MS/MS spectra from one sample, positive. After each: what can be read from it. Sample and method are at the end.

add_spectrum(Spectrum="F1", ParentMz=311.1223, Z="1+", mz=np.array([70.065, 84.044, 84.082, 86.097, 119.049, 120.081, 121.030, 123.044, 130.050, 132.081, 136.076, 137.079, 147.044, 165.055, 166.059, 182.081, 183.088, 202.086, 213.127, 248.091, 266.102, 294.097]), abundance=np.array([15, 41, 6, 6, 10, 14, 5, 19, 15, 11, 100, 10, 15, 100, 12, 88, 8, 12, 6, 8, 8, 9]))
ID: [M+H]+ of C14H18N2O6. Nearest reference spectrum Glutamyltyrosine, N(=C(O)CCC(N)C(=O)O)C(Cc1ccc(O)cc1)C(=O)O; the fit is partial, so an isomer is as likely. Could also be alpha-Glutamyl-Tyrosine (NC(CCC(=O)O)C(=O)NC(Cc1ccc(O)cc1)C(=O)O). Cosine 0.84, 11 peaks. It comes off at 0.7 min.
Peaks:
294.097: C14H16NO6+ (NH3 lost)
248.091: C13H14NO4+ (CH5NO2 lost)
202.086: C12H12NO2+ (C2H7NO4 lost)
182.081: C9H12NO3+ (C5H7NO3 lost)
165.055: C9H9O3+ (C5H10N2O3 lost)
147.044: C9H7O2+ (C5H12N2O4 lost)
136.076: C8H10NO+ (C6H9NO5 lost)
130.050: C5H8NO3+ (C9H11NO3 lost)
123.044: C7H7O2+ (C7H12N2O4 lost)
119.049: C8H7O+ (C6H12N2O5 lost)
84.044: C4H6NO+

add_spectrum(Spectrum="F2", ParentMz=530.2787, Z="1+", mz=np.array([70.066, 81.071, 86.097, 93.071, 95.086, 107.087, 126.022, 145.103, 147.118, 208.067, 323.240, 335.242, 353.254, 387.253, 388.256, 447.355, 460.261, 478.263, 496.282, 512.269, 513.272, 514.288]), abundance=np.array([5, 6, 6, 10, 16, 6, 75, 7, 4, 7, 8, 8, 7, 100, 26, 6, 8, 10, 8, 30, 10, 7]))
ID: Ion formula probably C26H44NO8S+. It comes off at 3.4 min.
Peaks:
512.269: C26H42NO7S+ (H2O lost)
387.253: C24H35O4+ (C2H9NO4S lost)
353.254: C17H37O7+ (C9H7NOS lost)
323.240: C20H35OS+
126.022: C2H8NO3S+
95.086: C7H11+
93.071: C7H9+
86.097: C5H12N+
81.071: C6H9+
70.066: C4H8N+

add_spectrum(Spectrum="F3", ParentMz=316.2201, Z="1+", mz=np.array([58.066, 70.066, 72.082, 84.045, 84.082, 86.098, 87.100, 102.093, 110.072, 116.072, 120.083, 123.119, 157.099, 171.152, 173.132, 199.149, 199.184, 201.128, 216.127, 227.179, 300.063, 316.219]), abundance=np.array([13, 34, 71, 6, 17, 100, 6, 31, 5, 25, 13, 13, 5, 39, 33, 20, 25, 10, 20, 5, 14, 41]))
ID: Unassigned. It comes off at 1.6 min.

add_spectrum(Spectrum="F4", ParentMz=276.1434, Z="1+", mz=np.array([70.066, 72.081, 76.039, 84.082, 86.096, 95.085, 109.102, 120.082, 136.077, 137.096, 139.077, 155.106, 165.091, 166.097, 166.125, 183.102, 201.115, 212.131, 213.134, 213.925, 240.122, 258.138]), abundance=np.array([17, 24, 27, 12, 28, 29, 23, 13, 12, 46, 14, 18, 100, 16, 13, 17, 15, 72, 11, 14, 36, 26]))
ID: Ion C12H22NO6+, likely [M+H]+ of C12H21NO6; structure open. Likely class: Carboxylic acids and derivatives. It comes off at 1.8 min.
Peaks:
240.122: C12H18NO4+ (2 H2O lost)
183.102: C10H15O3+ (C2H7NO3 lost)
165.091: C10H13O2+ (C2H9NO4 lost)
155.106: C9H15O2+ (C3H7NO4 lost)
137.096: C9H13O+ (C3H9NO5 lost)
95.085: C7H11+ (C5H11NO6 lost)
86.096: C5H12N+ (C7H10O6 lost)
84.082: C5H10N+ (C7H12O6 lost)
76.039: C2H6NO2+
72.081: C4H10N+
70.066: C4H8N+

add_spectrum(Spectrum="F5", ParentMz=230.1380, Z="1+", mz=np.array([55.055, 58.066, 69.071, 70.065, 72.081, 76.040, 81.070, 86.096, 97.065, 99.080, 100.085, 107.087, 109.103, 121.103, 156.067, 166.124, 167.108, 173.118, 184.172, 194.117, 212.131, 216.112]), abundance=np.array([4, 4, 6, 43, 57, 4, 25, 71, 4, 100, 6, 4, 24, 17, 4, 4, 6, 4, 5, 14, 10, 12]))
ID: Ion C11H20NO4+, likely [M+H]+ of C11H19NO4; structure open. Likely class: Carboxylic acids and derivatives. It comes off at 2.4 min.
Peaks:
194.117: C11H16NO2+ (2 H2O lost)
99.080: C6H11O+ (C5H9NO3 lost)
97.065: C6H9O+ (C5H11NO3 lost)
86.096: C5H12N+ (C6H8O4 lost)
81.070: C6H9+ (C5H11NO4 lost)
72.081: C4H10N+ (C7H10O4 lost)
70.065: C4H8N+ (C7H12O4 lost)
69.071: C5H9+ (C6H11NO4 lost)
55.055: C4H7+ (C7H13NO4 lost)

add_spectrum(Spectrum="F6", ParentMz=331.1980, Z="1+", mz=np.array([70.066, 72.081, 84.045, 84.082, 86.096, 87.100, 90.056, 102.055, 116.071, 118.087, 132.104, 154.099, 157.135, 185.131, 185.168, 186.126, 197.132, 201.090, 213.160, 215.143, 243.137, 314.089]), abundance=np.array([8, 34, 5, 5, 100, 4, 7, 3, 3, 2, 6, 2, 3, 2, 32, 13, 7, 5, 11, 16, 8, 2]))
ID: Ion C14H27N4O5+, likely [M+H]+ of C14H26N4O5; structure open. It comes off at 0.8 min.
Peaks:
215.143: C13H17N3+•
213.160: C11H21N2O2+ (C3H6N2O3 lost)
90.056: C3H8NO2+
86.096: C5H12N+
84.082: C5H10N+
84.045: C4H6NO+
72.081: C4H10N+
70.066: C4H8N+

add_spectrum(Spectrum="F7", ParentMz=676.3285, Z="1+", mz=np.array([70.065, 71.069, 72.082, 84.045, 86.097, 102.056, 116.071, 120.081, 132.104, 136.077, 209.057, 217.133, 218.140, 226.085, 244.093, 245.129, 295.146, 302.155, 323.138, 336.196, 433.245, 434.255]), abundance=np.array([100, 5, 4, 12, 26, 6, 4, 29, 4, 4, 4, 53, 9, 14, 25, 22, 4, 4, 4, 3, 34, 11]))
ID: Ion C31H46N7O10+, likely [M+H]+ of C31H45N7O10; structure open. Likely class: Polypeptides. It comes off at 2.9 min.
Peaks:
323.138: C19H19N2O3+
245.129: C14H17N2O2+
226.085: C14H12NO2+
217.133: C13H17N2O+
120.081: C8H10N+
102.056: C4H8NO2+
86.097: C5H12N+
84.045: C4H6NO+
72.082: C4H10N+
70.065: C4H8N+

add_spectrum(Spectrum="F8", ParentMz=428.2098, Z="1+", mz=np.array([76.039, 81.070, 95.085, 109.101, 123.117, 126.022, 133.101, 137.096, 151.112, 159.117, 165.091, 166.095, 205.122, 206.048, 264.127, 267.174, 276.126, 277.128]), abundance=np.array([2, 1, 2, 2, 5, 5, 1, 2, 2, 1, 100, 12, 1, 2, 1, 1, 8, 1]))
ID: The ion is C21H34NO6S+. It comes off at 3.6 min.
Peaks:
276.126: C12H22NO4S+ (C9H12O2 lost)
165.091: C10H13O2+
126.022: C2H8NO3S+
123.117: C9H15+

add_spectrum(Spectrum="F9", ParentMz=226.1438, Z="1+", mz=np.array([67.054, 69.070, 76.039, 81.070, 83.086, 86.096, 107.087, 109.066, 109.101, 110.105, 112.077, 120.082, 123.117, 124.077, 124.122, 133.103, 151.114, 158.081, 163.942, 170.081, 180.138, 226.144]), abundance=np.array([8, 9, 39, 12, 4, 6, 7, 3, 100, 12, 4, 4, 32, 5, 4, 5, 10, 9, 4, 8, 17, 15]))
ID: The ion is C12H20NO3+. Likely class: Carboxylic acids and derivatives. It comes off at 2.4 min.
Peaks:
226.144: C12H20NO3+ precursor
180.138: C11H18NO+ (CH2O2 lost)
170.081: C8H12NO3+ (C4H8 lost)
158.081: C7H12NO3+ (C5H8 lost)
123.117: C9H15+ (C3H5NO3 lost)
109.101: C8H13+ (C4H7NO3 lost)
86.096: C5H12N+ (C7H8O3 lost)
81.070: C6H9+ (C6H11NO3 lost)
76.039: C2H6NO2+ (C10H14O lost)
69.070: C5H9+ (C7H11NO3 lost)
67.054: C5H7+ (C7H13NO3 lost)

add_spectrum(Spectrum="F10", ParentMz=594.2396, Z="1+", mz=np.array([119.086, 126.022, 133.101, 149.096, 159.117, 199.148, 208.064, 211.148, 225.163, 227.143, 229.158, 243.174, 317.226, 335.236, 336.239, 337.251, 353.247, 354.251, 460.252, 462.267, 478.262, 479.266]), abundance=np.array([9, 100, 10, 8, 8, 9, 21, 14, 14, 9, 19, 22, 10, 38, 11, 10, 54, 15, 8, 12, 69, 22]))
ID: Ion C26H44NO10S2+, likely [M+H]+ of C26H43NO10S2; structure open. Likely class: Steroids and steroid derivatives. It comes off at 3.1 min.
Possible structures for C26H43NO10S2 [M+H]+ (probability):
CC(CCC(=O)NCCS(=O)(=O)O)C1CCC2C3C(OS(=O)(=O)O)CC4CC(=O)CCC4(C)C3CC(O)C12C (in silico), p=0.08
CC(CCC(=O)NCCS(=O)(=O)O)C1CCC2C3C(O)C=C4CC(OS(=O)(=O)O)CCC4(C)C3CC(O)C12C, p=0.07
CC(CCC(=O)NCCS(=O)(=O)O)C1CCC2C3C(O)CC4CC(=O)CCC4(C)C3CC(OS(=O)(=O)O)C12C (in silico), p=0.06
other, p=0.79
Peaks:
478.262: C22H40NO10+ (C4H4S2 lost)
462.267: C22H40NO9+ (C4H4OS2 lost)
353.247: C24H33O2+
337.251: C24H33O+
335.236: C24H31O+
317.226: C24H29+
243.174: C17H23O+
229.158: C16H21O+
227.143: C16H19O+
225.163: C17H21+
211.148: C16H19+
208.064: C7H14NO4S+
199.148: C15H19+
159.117: C12H15+
149.096: C10H13O+
133.101: C10H13+
126.022: C2H8NO3S+
119.086: C9H11+

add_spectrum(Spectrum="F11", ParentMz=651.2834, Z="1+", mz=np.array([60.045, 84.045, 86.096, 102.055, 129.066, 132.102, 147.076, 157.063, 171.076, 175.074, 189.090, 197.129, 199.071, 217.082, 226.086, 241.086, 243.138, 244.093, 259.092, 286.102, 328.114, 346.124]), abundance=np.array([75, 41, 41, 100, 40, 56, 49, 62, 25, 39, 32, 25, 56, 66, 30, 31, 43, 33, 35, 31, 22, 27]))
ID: Ion C25H43N6O14+, likely [M+H]+ of C25H42N6O14; structure open. It comes off at 1.5 min.
Peaks:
259.092: C10H15N2O6+
244.093: C9H14N3O5+
243.138: C16H19O2+
241.086: C15H13O3+
226.086: C14H12NO2+
217.082: C8H13N2O5+
197.129: C10H17N2O2+
189.090: C10H11N3O+•
171.076: C7H11N2O3+
157.063: C9H7N3+•
147.076: C5H11N2O3+
132.102: C6H14NO2+
129.066: C5H9N2O2+
102.055: C4H8NO2+
86.096: C5H12N+
84.045: C4H6NO+
60.045: C2H6NO+

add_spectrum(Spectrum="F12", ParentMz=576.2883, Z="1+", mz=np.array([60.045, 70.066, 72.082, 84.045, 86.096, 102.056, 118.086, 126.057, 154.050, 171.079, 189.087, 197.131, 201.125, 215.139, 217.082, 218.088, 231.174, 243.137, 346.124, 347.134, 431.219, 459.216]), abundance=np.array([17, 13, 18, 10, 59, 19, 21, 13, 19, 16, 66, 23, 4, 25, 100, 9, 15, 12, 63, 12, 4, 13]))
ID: Ion C24H42N5O11+, likely [M+H]+ of C24H41N5O11; structure open. Likely class: Carboxylic acids and derivatives. It comes off at 2.1 min.
Peaks:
431.219: C23H31N2O6+ (CH11N3O5 lost)
347.134: C15H23O9+
346.124: C13H20N3O8+
243.137: C16H19O2+
231.174: C16H23O+
217.082: C8H13N2O5+
215.139: C10H19N2O3+
197.131: C15H17+
189.087: C7H13N2O4+
171.079: C10H9N3+•
154.050: C7H8NO3+
118.086: C5H12NO2+
86.096: C5H12N+
84.045: C4H6NO+
72.082: C4H10N+
70.066: C4H8N+
60.045: C2H6NO+

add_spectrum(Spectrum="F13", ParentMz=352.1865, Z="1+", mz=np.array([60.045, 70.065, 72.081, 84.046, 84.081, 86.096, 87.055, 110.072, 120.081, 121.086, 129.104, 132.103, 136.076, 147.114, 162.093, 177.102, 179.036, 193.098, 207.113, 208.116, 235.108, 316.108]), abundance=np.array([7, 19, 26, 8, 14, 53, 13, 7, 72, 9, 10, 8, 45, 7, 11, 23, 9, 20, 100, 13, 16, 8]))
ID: Ion C17H26N3O5+, likely [M+H]+ of C17H25N3O5; structure open. It comes off at 2.1 min.
Peaks:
235.108: C12H15N2O3+ (C5H11NO2 lost)
207.113: C11H15N2O2+ (C6H11NO3 lost)
193.098: C10H13N2O2+ (C7H13NO3 lost)
177.102: C10H13N2O+ (C7H13NO4 lost)
136.076: C8H10NO+
120.081: C8H10N+
110.072: C5H8N3+
87.055: C3H7N2O+
86.096: C5H12N+
84.081: C5H10N+
72.081: C4H10N+
70.065: C4H8N+
60.045: C2H6NO+

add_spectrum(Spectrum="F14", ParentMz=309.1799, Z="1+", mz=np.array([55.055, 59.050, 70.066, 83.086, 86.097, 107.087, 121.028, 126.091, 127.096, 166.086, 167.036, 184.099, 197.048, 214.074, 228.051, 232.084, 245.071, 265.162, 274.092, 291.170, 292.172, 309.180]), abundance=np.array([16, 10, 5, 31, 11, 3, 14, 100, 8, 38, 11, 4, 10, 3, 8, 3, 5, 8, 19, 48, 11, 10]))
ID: C16H25N2O4+ fits the precursor and fragments; [M+H]+ of C16H24N2O4. Structure not assigned. It comes off at 2.8 min.
Peaks:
309.180: C16H25N2O4+ precursor
291.170: C16H23N2O3+ (H2O lost)
166.086: C9H12NO2+ (C7H13NO2 lost)
126.091: C7H12NO+ (C9H13NO3 lost)
121.028: C7H5O2+ (C9H20N2O2 lost)
86.097: C5H12N+
83.086: C6H11+
70.066: C4H8N+
59.050: C3H7O+
55.055: C4H7+

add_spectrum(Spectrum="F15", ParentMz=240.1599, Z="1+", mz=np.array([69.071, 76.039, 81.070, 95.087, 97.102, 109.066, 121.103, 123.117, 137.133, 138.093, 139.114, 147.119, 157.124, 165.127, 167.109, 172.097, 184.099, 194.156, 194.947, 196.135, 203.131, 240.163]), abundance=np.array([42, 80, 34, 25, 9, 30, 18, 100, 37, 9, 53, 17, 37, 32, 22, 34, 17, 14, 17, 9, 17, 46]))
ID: Ion C13H22NO3+, likely [M+H]+ of C13H21NO3; structure open. Likely class: Carboxylic acids and derivatives. It comes off at 2.6 min.
Possible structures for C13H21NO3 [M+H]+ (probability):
CC(C)=CCCC(C)=CCC(=O)NCC(=O)O (in silico), p=0.16
other, p=0.84
Peaks:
203.131: C13H17NO+•
172.097: C8H14NO3+ (C5H8 lost)
165.127: C11H17O+ (C2H5NO2 lost)
137.133: C10H17+ (C3H5NO3 lost)
123.117: C9H15+ (C4H7NO3 lost)
97.102: C7H13+ (C6H9NO3 lost)
95.087: C7H11+ (C6H11NO3 lost)
81.070: C6H9+ (C7H13NO3 lost)
76.039: C2H6NO2+ (C11H16O lost)
69.071: C5H9+ (C8H13NO3 lost)

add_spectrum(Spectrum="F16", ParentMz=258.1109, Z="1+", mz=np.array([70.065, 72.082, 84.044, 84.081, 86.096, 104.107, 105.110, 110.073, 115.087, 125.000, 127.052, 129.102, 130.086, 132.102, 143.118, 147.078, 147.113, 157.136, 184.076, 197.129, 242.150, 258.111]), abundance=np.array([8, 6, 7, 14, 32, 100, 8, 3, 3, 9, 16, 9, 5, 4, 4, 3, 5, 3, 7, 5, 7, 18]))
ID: The ion is C8H21NO6P+. It comes off at 0.5 min.
Peaks:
258.111: C8H21NO6P+ precursor
132.102: C6H14NO2+ (C2H7O4P lost)
130.086: C6H12NO2+ (C2H9O4P lost)
127.052: C3H12O3P+ (C5H9NO3 lost)
125.000: C2H6O4P+ (C6H15NO2 lost)
104.107: C5H14NO+ (C3H7O5P lost)
86.096: C5H12N+ (C3H9O6P lost)
84.081: C5H10N+ (C3H11O6P lost)
84.044: C4H6NO+ (C4H15O5P lost)
72.082: C4H10N+ (C4H11O6P lost)
70.065: C4H8N+ (C4H13O6P lost)

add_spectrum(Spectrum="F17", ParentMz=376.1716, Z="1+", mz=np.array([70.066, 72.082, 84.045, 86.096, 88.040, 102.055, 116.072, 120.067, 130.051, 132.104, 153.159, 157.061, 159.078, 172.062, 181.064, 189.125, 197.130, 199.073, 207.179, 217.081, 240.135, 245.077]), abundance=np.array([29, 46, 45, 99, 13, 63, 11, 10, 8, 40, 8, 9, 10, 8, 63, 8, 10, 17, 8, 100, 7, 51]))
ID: Ion C15H26N3O8+, likely [M+H]+ of C15H25N3O8; structure open. Likely class: Polypeptides. It comes off at 1.2 min.
Possible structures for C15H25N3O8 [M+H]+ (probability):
Asp-Glu-Leu, CC(C)CC(NC(=O)C(CCC(=O)O)NC(=O)C(N)CC(=O)O)C(=O)O, p=0.10
Asp-Glu-Ile, CCC(C)C(NC(=O)C(CCC(=O)O)NC(=O)C(N)CC(=O)O)C(=O)O, p=0.07
Glu-Asp-Ile, CCC(C)C(NC(=O)C(CC(=O)O)NC(=O)C(N)CCC(=O)O)C(=O)O, p=0.04
other, p=0.79
Peaks:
245.077: C9H13N2O6+ (C6H13NO2 lost)
240.135: C11H18N3O3+ (C4H8O5 lost)
217.081: C8H13N2O5+ (C7H13NO3 lost)
199.073: C11H9N3O+•
181.064: C11H7N3+•
157.061: C6H9N2O3+
116.072: C5H10NO2+
102.055: C4H8NO2+
88.040: C3H6NO2+
86.096: C5H12N+
84.045: C4H6NO+
72.082: C4H10N+
70.066: C4H8N+

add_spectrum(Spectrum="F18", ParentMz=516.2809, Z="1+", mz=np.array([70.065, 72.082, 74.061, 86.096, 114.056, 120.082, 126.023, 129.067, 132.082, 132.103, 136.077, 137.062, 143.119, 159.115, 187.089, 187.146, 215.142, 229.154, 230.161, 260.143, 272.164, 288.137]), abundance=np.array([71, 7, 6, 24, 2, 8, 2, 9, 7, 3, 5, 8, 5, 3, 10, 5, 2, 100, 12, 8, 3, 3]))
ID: Ion C26H38N5O6+, likely [M+H]+ of C26H37N5O6; structure open. It comes off at 2.9 min.
Possible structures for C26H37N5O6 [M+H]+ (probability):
CCC(C)C(NC(=O)C1CCCN1C(=O)C(Cc1c[nH]c2ccccc12)NC(=O)C(N)C(C)O)C(=O)O (in silico), p=0.09
CC(C)CC(NC(=O)C1CCCN1C(=O)C(Cc1c[nH]c2ccccc12)NC(=O)C(N)C(C)O)C(=O)O (in silico), p=0.04
other, p=0.87
Peaks:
260.143: C19H18N+
230.161: C9H20N5O2+
229.154: C11H21N2O3+
143.119: C7H15N2O+
136.077: C8H10NO+
86.096: C5H12N+
74.061: C3H8NO+
72.082: C4H10N+
70.065: C4H8N+

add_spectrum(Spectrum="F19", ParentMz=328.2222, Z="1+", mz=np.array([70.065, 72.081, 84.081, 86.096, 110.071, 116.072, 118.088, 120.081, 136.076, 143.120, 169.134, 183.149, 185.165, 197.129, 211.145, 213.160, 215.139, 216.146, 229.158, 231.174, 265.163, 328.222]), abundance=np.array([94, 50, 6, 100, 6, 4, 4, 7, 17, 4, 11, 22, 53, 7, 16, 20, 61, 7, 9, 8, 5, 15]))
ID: Ion C16H30N3O4+, likely [M+H]+ of C16H29N3O4; structure open. Likely class: Carboxylic acids and derivatives. It comes off at 2.0 min.
Possible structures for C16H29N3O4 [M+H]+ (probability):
Ile-Val-Pro, CCC(C)C(N)C(=O)NC(C(=O)N1CCCC1C(=O)O)C(C)C, p=0.08
Leu-Val-Pro, CC(C)CC(N)C(=O)NC(C(=O)N1CCCC1C(=O)O)C(C)C, p=0.05
other, p=0.87
Peaks:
328.222: C16H30N3O4+ precursor
215.139: C10H19N2O3+ (C6H11NO lost)
213.160: C11H21N2O2+ (C5H9NO2 lost)
211.145: C11H19N2O2+ (C5H11NO2 lost)
197.129: C10H17N2O2+ (C6H13NO2 lost)
185.165: C10H21N2O+ (C6H9NO3 lost)
183.149: C10H19N2O+ (C6H11NO3 lost)
169.134: C9H17N2O+ (C7H13NO3 lost)
136.076: C8H10NO+ (C8H20N2O3 lost)
120.081: C8H10N+
110.071: C5H8N3+
86.096: C5H12N+
84.081: C5H10N+
72.081: C4H10N+
70.065: C4H8N+

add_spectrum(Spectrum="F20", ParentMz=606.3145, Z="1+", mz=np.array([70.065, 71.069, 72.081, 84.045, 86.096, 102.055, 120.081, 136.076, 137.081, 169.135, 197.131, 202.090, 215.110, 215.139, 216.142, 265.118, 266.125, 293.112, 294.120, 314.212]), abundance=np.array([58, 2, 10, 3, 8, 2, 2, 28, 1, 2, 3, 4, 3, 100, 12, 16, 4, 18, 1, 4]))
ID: The ion is C29H44N5O9+. Likely class: Polypeptides. It comes off at 2.4 min.
Peaks:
314.212: C20H28NO2+
293.112: C14H17N2O5+
265.118: C13H17N2O4+
215.139: C10H19N2O3+
136.076: C8H10NO+
86.096: C5H12N+
72.081: C4H10N+
70.065: C4H8N+

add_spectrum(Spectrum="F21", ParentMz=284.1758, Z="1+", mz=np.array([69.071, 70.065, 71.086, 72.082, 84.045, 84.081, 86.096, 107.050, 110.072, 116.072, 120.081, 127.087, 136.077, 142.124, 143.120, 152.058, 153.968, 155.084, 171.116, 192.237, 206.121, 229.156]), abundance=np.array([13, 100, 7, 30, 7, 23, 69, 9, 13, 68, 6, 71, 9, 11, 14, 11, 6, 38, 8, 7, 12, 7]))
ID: Ion formula probably C17H22N3O+. It comes off at 1.6 min.
Peaks:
171.116: C13H15+ (C4H7N3O lost)
127.087: C6H11N2O+ (C11H11N lost)
120.081: C8H10N+ (C9H12N2O lost)
107.050: C7H7O+ (C10H15N3 lost)
86.096: C5H12N+ (C12H10N2O lost)
84.081: C5H10N+
84.045: C4H6NO+
72.082: C4H10N+
71.086: C5H11+
70.065: C4H8N+
69.071: C5H9+

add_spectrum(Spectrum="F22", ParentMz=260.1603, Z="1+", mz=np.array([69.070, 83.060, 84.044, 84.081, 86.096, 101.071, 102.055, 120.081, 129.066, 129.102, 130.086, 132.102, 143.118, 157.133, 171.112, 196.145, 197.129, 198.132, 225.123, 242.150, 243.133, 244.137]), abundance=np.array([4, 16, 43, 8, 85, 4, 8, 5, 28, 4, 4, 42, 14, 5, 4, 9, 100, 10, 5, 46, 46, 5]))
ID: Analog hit: gamma-Glutamylleucine | CC(C)CC(NC(=O)CCC(N)C(=O)O)C(=O)O | [M+H]+ | delta -0.9840 | +HN -O. So [M+H]+ of C11H21N3O4. The link is tentative. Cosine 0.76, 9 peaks. It comes off at 0.6 min.
Peaks:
243.133: C11H19N2O4+ (NH3 lost)
242.150: C11H20N3O3+ (H2O lost)
197.129: C10H17N2O2+ (CH5NO2 lost)
132.102: C6H14NO2+ (C5H8N2O2 lost)
129.066: C5H9N2O2+ (C6H13NO2 lost)
102.055: C4H8NO2+ (C7H14N2O2 lost)
101.071: C4H9N2O+ (C7H13NO3 lost)
86.096: C5H12N+ (C6H10N2O4 lost)
84.044: C4H6NO+ (C7H16N2O3 lost)
83.060: C4H7N2+ (C7H15NO4 lost)

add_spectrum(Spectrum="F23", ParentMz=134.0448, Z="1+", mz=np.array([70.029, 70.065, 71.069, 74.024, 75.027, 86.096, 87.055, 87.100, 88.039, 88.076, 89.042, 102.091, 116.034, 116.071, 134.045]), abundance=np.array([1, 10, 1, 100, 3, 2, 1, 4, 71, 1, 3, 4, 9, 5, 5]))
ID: The ion is C4H8NO4+. Likely class: Carboxylic acids and derivatives. It comes off at 0.3 min.
Peaks:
134.045: C4H8NO4+ precursor
116.034: C4H6NO3+ (H2O lost)
88.039: C3H6NO2+ (CH2O2 lost)
74.024: C2H4NO2+ (C2H4O2 lost)

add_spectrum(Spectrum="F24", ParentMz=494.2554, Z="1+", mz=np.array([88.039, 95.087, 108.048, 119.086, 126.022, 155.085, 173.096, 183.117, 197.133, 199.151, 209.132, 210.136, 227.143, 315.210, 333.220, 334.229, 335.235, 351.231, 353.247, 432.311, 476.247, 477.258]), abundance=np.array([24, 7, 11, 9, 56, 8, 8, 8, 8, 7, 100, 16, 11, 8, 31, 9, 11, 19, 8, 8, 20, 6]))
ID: The ion is C26H40NO6S+. Likely class: Steroids and steroid derivatives. It comes off at 3.6 min.
Possible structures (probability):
CC(CCC(=O)NCCS(=O)(=O)O)C1CCC2C3C(O)CC4=CC(=O)CCC4(C)C3CC(O)C12C as [M+H-H2O]+ (in silico), p=0.12
CC(CCC(=O)NCCS(=O)(=O)O)C1CCC2C3C=CC4=CC(=O)CCC4(C)C3CC(O)C12C as [M+H]+ (in silico), p=0.09
other, p=0.79
Peaks:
476.247: C26H38NO5S+ (H2O lost)
353.247: C24H33O2+ (C2H7NO4S lost)
351.231: C24H31O2+ (C2H9NO4S lost)
335.235: C24H31O+ (C2H9NO5S lost)
333.220: C24H29O+ (C2H11NO5S lost)
315.210: C24H27+ (C2H13NO6S lost)
227.143: C16H19O+
209.132: C16H17+
199.151: C12H23S+
197.133: C15H17+
183.117: C14H15+
173.096: C12H13O+
155.085: C12H11+
126.022: C2H8NO3S+
119.086: C9H11+
108.048: C3H10NOS+
95.087: C7H11+
88.039: C3H6NO2+

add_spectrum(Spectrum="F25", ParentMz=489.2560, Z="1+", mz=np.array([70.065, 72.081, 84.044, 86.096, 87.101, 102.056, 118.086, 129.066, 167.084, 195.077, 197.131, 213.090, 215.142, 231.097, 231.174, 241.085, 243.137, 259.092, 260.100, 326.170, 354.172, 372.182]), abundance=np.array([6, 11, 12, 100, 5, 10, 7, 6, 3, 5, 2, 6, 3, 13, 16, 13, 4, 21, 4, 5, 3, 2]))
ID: Ion C21H37N4O9+, likely [M+H]+ of C21H36N4O9; structure open. It comes off at 2.0 min.
Peaks:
326.170: C15H24N3O5+ (C6H13NO4 lost)
259.092: C10H15N2O6+
241.085: C15H13O3+
231.174: C16H23O+
231.097: C9H15N2O5+
213.090: C14H13O2+
195.077: C9H11N2O3+
129.066: C5H9N2O2+
118.086: C5H12NO2+
86.096: C5H12N+
84.044: C4H6NO+
72.081: C4H10N+
70.065: C4H8N+

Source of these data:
Organism or sample type: Mus musculus
Acquired on: Q-Exactive
Preparation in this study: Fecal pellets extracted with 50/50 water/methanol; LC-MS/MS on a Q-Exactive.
Cage: 4
Setting: On counter
Latitude and longitude as deposited: 32.84 N, 117.26 W
Dose: 8 weeks
Medium: high-fat diet
Treatment: room air control
Material: feces
Genotype: LDLR knockout
Time: collection 6
Extract: 50/50 water/methanol
Project: Mouse Fecal Metabolites
